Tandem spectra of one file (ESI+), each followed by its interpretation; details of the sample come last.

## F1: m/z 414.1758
203.1069: 0.197 C13H15O2+
215.1068: 0.208 C14H15O2+
227.1072: 0.215 C15H15O2+
229.1225: 0.223 C15H17O2+
231.1013: 0.208 C14H15O3+
245.1174: 0.240 C15H17O3+
255.1019: 0.264 C16H15O3+
259.0967: 0.237
269.1175: 0.197 C17H17O3+
273.1124: 0.342 C16H17O4+
287.1281: 0.357 C17H19O4+
291.1233: 0.215 C16H19O5+
301.1073: 0.369 C17H17O5+
315.1230: 0.397 C18H19O5+ (CH9NO4 lost)
319.1180: 0.381 C17H19O6+ (C2H9NO3 lost)
333.0966: 0.227
333.1338: 0.704 C18H21O6+ (CH7NO3 lost)
343.1179: 0.301 C19H19O6+ (H9NO3 lost)
347.1132: 0.336 C18H19O7+ (CH9NO2 lost)
351.1070: 0.241
351.1449: 0.466 C18H23O7+ (CH5NO2 lost)
361.1283: 0.675 C19H21O7+ (2 H2O + NH3 lost)
361.1658: 0.223
365.1251: 0.271 C18H21O8+ (CH7NO lost)
379.1008: 0.323
379.1393: 1.000 C19H23O8+ (H2O + NH3 lost)
397.1524: 0.601
414.1730: 0.289 precursor
Identity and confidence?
Likely formula C19H24O9 ([M+NH4]+, ion C19H28NO9+). tR 252 s.

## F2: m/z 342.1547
75.0447: 0.191 C3H7O2+
117.0549: 0.404 C5H9O3+
130.0864: 0.187
159.0805: 0.279 C11H11O+
173.0965: 0.201 C12H13O+
177.0910: 0.176 C11H13O2+
201.0907: 0.250 C13H13O2+
203.1066: 0.194 C13H15O2+
215.1071: 0.220 C14H15O2+
219.1016: 0.245 C13H15O3+
229.0860: 0.218 C14H13O3+
233.1185: 0.200 C14H17O3+
243.1016: 0.216 C15H15O3+ (CH9NO4 lost)
247.0964: 0.302 C14H15O4+ (C2H9NO3 lost)
250.1304: 0.477
261.1123: 0.492 C15H17O4+ (CH7NO3 lost)
264.1238: 0.214 C14H18NO4+ (C2H6O3 lost)
265.1061: 0.190
279.1229: 0.455 C15H19O5+ (CH5NO2 lost)
289.1072: 0.384 C16H17O5+ (2 H2O + NH3 lost)
289.1431: 0.219
292.1182: 0.222 C15H18NO5+ (CH6O2 lost)
293.1039: 0.194
307.1177: 1.000 C16H19O6+ (H2O + NH3 lost)
307.1537: 0.294
310.1285: 0.334 C15H20NO6+ (CH4O lost)
324.1445: 0.284 C16H22NO6+ (H2O lost)
325.1293: 0.845 C16H21O7+ (NH3 lost)
What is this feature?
Ion formula C16H24NO7+; adduct and structure open. tR 253 s.

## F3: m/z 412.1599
95.0496: 0.390 C6H7O+
113.0600: 0.274 C6H9O2+
127.0755: 0.300 C7H11O2+
139.0395: 0.345 C7H7O3+
141.0547: 0.400 C7H9O3+
155.0703: 0.844 C8H11O3+
169.0496: 0.298 C8H9O4+
271.0974: 0.312 C16H15O4+
285.1115: 0.311
299.0918: 0.279 C17H15O5+
313.1068: 0.342
313.1440: 0.356
317.1025: 0.399 C17H17O6+ (C2H9NO3 lost)
331.1181: 0.625 C18H19O6+ (CH7NO3 lost)
331.1546: 0.425
341.1389: 0.321
345.0978: 0.307 C18H17O7+ (CH9NO2 lost)
349.1292: 0.497 C18H21O7+ (CH5NO2 lost)
359.1125: 0.466 C19H19O7+ (2 H2O + NH3 lost)
359.1498: 0.626
362.1261: 0.268
363.1066: 0.343
377.1240: 1.000 C19H21O8+ (H2O + NH3 lost)
377.1603: 0.674
380.1328: 0.451
394.1477: 0.385
395.1281: 0.873
395.1751: 0.414
Identity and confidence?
Ion formula C19H26NO9+; adduct and structure open. tR 253 s.

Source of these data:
Source given for the study: environmental samples
Mass spectrometer: Q Exactive
Material: seawater dissolved organic matter
Setting: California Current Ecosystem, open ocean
Extract: solid-phase extraction, PPL cartridge
Data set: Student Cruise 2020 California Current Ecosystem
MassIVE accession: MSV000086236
